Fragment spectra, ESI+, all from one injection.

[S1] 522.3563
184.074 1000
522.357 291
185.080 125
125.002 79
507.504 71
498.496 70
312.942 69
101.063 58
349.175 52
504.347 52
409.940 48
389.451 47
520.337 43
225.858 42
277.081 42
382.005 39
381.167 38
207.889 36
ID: Composition C26H53NO7P+; not identified further. Retention time: 8.5 min.
Peak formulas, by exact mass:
  184.074 C5H15NO4P+
  504.347 C26H51NO6P+ (loss of H2O)
  522.357 C26H53NO7P+ precursor

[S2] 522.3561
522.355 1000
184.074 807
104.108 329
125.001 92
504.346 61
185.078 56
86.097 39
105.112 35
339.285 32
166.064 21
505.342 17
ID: [M+H]+ of LPC 18:1, C26H52NO7P (rule-based lipid annotation). Retention time: 8.6 min.
Peak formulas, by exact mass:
  86.097 C5H12N+
  104.108 C5H14NO+
  125.001 C2H6O4P+
  184.074 C5H15NO4P+
  504.346 C26H51NO6P+ (loss of H2O)
  522.355 C26H53NO7P+ precursor

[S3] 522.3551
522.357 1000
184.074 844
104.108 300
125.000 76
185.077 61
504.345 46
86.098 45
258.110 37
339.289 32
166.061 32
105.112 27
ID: Level 3: LPC 18:1 | C26H52NO7P | [M+H]+. Retention time: 8.6 min.
Peak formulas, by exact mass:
  86.098 C5H12N+
  104.108 C5H14NO+
  125.000 C2H6O4P+
  184.074 C5H15NO4P+
  258.110 C8H21NO6P+
  504.345 C26H51NO6P+ (loss of H2O)
  522.357 C26H53NO7P+ precursor

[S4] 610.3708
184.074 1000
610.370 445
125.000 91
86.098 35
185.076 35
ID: Composition C29H57NO10P+; not identified further. Retention time: 8.6 min.
Peak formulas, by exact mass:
  125.000 C2H6O4P+
  184.074 C5H15NO4P+
  610.370 C29H57NO10P+ precursor

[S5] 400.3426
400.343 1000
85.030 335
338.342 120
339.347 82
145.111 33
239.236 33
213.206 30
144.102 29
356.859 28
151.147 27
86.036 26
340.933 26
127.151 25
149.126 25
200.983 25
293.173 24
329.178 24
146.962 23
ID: Composition C23H46NO4+; not identified further. Class: Fatty Acyls. Retention time: 8.9 min.
Peak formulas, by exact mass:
  85.030 C4H5O2+
  144.102 C7H14NO2+
  338.342 C22H44NO+ (loss of CH2O3)
  400.343 C23H46NO4+ precursor

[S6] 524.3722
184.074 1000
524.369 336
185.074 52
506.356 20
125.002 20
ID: Composition C26H55NO7P+; not identified further. Retention time: 9.0 min.
Peak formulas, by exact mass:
  184.074 C5H15NO4P+
  524.369 C26H55NO7P+ precursor

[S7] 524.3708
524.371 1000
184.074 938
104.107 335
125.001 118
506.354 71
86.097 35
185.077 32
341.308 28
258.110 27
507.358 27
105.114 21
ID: Level 3: LPC 18:0 | C26H54NO7P | [M+H]+. Retention time: 9.2 min.
Peak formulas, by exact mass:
  104.107 C5H14NO+
  125.001 C2H6O4P+
  184.074 C5H15NO4P+
  524.371 C26H55NO7P+ precursor

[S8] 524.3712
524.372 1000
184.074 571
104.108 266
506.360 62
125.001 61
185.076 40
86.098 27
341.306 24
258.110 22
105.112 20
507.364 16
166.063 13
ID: LPC 18:0, C26H54NO7P, [M+H]+; lysophosphatidylcholine by its class-specific fragments. Retention time: 9.2 min.
Peak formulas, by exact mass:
  86.098 C5H12N+
  104.108 C5H14NO+
  125.001 C2H6O4P+
  184.074 C5H15NO4P+
  341.306 C21H41O3+ (loss of C5H14NO4P)
  506.360 C26H53NO6P+ (loss of H2O)
  524.372 C26H55NO7P+ precursor

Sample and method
Organism: Mus musculus
Mass spectrometer: maXis 4G
Sample metadata: extract: methanol; dose: 10x dilution; material: portal vein blood plasma; setting: germ-free
Study: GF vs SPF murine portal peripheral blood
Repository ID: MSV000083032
